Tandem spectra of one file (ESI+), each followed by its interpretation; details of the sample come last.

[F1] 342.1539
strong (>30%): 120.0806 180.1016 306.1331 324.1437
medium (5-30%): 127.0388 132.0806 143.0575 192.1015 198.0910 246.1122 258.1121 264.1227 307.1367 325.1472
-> Level 3: related to the [M+H]+ ion of a known compound, O=CC(NC(Cc1ccccc1)C(=O)O)C(O)C(O)C(O)CO, with +CH2 (+14.0157 Da). 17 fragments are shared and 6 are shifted. Likely C16H23NO7, observed as [M+H]+. Treat the relationship as a lead only. Elutes at 92 s.
Fragment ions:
- m/z 324.1437 C16H22NO6+ (H2O lost)
- m/z 306.1331 C16H20NO5+ (2 H2O lost)
- m/z 264.1227 C14H18NO4+ (C2H6O3 lost)
- m/z 258.1121 C15H16NO3+ (CH8O4 lost)
- m/z 246.1122 C14H16NO3+ (C2H8O4 lost)
- m/z 198.0910 C13H12NO+
- m/z 192.1015 C11H14NO2+
- m/z 180.1016 C10H14NO2+
- m/z 132.0806 C9H10N+
- m/z 127.0388 C6H7O3+
- m/z 120.0806 C8H10N+

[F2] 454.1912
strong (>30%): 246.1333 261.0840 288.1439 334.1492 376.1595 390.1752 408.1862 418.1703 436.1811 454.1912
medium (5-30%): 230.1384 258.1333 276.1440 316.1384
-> Precursor ion composition C18H32NO12+; no structure assigned. Elutes at 109 s.
Fragment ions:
- m/z 454.1912 precursor
- m/z 436.1811 C18H30NO11+ (H2O lost)
- m/z 418.1703 C18H28NO10+ (2 H2O lost)
- m/z 408.1862 C17H30NO10+ (CH2O2 lost)
- m/z 390.1752 C17H28NO9+ (CH2O2 + H2O lost)
- m/z 376.1595 C16H26NO9+ (C2H6O3 lost)
- m/z 334.1492 C14H24NO8+
- m/z 316.1384 C14H22NO7+
- m/z 288.1439 C13H22NO6+
- m/z 276.1440 C12H22NO6+
- m/z 261.0840 C10H15NO7+•
- m/z 258.1333 C12H20NO5+
- m/z 246.1333 C11H20NO5+
- m/z 230.1384 C11H20NO4+

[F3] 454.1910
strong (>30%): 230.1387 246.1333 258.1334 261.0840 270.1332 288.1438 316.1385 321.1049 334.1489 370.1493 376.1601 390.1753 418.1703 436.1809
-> Formula only (level 4): ion C18H32NO12+; adduct uncertain. Elutes at 139 s.
Fragment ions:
- m/z 436.1809 C18H30NO11+ (H2O lost)
- m/z 418.1703 C18H28NO10+ (2 H2O lost)
- m/z 390.1753 C17H28NO9+ (CH2O2 + H2O lost)
- m/z 376.1601 C16H26NO9+ (C2H6O3 lost)
- m/z 370.1493 C17H24NO8+ (CH8O4 lost)
- m/z 334.1489 C14H24NO8+
- m/z 321.1049 C12H19NO9+•
- m/z 316.1385 C14H22NO7+
- m/z 288.1438 C13H22NO6+
- m/z 270.1332 C13H20NO5+
- m/z 261.0840 C10H15NO7+•
- m/z 258.1334 C12H20NO5+
- m/z 246.1333 C11H20NO5+
- m/z 230.1387 C11H20NO4+

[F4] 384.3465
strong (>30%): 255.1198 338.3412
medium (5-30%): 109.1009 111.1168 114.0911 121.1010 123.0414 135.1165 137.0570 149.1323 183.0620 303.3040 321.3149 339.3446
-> C23H46NO3+; most likely C23H45NO3 as [M+H]+. No structure assigned. Elutes at 510 s.
Fragment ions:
- m/z 338.3412 C22H44NO+ (CH2O2 lost)
- m/z 321.3149 C22H41O+ (CH5NO2 lost)
- m/z 303.3040 C22H39+ (CH7NO3 lost)
- m/z 149.1323 C11H17+
- m/z 135.1165 C10H15+
- m/z 121.1010 C9H13+
- m/z 114.0911 C6H12NO+
- m/z 111.1168 C8H15+
- m/z 109.1009 C8H13+

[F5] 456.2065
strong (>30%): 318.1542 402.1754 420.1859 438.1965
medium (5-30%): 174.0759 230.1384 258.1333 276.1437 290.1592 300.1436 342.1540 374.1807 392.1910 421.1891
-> C18H34NO12+; most likely C18H33NO12 as [M+H]+. No structure assigned. Elutes at 38 s.
Possible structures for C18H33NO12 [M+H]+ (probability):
- CC(C)CC(NCC1(O)OCC(O)C(OC2OC(CO)C(O)C(O)C2O)C1O)C(=O)O 8%
- CCC(C)C(C(=O)O)N(CC1(O)OCC(O)C(O)C1O)CC1(O)OCC(O)C(O)C1O (in silico) 4%
- something else 88%
Fragment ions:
- m/z 438.1965 C18H32NO11+ (H2O lost)
- m/z 420.1859 C18H30NO10+ (2 H2O lost)
- m/z 402.1754 C18H28NO9+ (3 H2O lost)
- m/z 392.1910 C17H30NO9+ (CH2O2 + H2O lost)
- m/z 374.1807 C17H28NO8+ (CH6O4 lost)
- m/z 342.1540 C16H24NO7+
- m/z 318.1542 C14H24NO7+
- m/z 290.1592 C13H24NO6+
- m/z 276.1437 C12H22NO6+
- m/z 258.1333 C12H20NO5+
- m/z 230.1384 C11H20NO4+
- m/z 174.0759 C7H12NO4+

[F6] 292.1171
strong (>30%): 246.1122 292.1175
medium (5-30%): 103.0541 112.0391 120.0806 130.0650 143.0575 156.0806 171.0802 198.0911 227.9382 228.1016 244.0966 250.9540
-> Best ion formula, uncertain: C15H18NO5+. Elutes at 37 s.
Fragment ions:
- m/z 292.1175 precursor
- m/z 246.1122 C14H16NO3+ (CH2O2 lost)
- m/z 244.0966 C14H14NO3+ (CH4O2 lost)
- m/z 228.1016 C14H14NO2+ (CH2O2 + H2O lost)
- m/z 198.0911 C13H12NO+ (C2H6O4 lost)
- m/z 171.0802 C12H11O+
- m/z 156.0806 C11H10N+
- m/z 130.0650 C9H8N+
- m/z 120.0806 C8H10N+
- m/z 112.0391 C5H6NO2+
- m/z 103.0541 C8H7+

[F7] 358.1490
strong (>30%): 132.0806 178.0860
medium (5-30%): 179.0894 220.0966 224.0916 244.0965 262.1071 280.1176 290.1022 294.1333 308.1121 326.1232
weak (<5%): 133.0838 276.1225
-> Ion formula C16H24NO8+; adduct and structure open. Elutes at 43 s.
Fragment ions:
- m/z 326.1232 C15H20NO7+ (CH4O lost)
- m/z 308.1121 C15H18NO6+ (CH6O2 lost)
- m/z 294.1333 C15H20NO5+ (CH2O2 + H2O lost)
- m/z 290.1022 C15H16NO5+ (CH8O3 lost)
- m/z 280.1176 C14H18NO5+ (C2H6O3 lost)
- m/z 276.1225 C15H18NO4+ (CH6O4 lost)
- m/z 262.1071 C14H16NO4+ (C2H8O4 lost)
- m/z 244.0965 C14H14NO3+
- m/z 224.0916 C11H14NO4+
- m/z 220.0966 C12H14NO3+
- m/z 178.0860 C10H12NO2+
- m/z 132.0806 C9H10N+

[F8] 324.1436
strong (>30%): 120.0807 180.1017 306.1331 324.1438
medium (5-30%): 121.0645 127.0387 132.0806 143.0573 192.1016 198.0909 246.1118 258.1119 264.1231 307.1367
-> Ion formula C16H22NO6+; adduct and structure open. Elutes at 93 s.
Fragment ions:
- m/z 324.1438 precursor
- m/z 306.1331 C16H20NO5+ (H2O lost)
- m/z 264.1231 C14H18NO4+ (C2H4O2 lost)
- m/z 258.1119 C15H16NO3+ (CH6O3 lost)
- m/z 246.1118 C14H16NO3+ (C2H6O3 lost)
- m/z 198.0909 C13H12NO+
- m/z 192.1016 C11H14NO2+
- m/z 180.1017 C10H14NO2+
- m/z 132.0806 C9H10N+
- m/z 127.0387 C6H7O3+
- m/z 121.0645 C8H9O+
- m/z 120.0807 C8H10N+

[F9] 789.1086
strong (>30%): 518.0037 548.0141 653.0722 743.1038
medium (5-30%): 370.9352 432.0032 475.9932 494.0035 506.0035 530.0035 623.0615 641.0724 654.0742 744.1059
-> Not annotated. Elutes at 133 s.

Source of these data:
Species: Mus musculus
Instrument: Q Exactive
Sample metadata: material: primary neuronal culture; method: Q Exactive, C18 reverse phase, ESI positive, data-dependent MS/MS; extract: methanol-water (1:1), C18 fractions
Title: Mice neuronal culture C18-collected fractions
Tags: Mice neuronal cultures
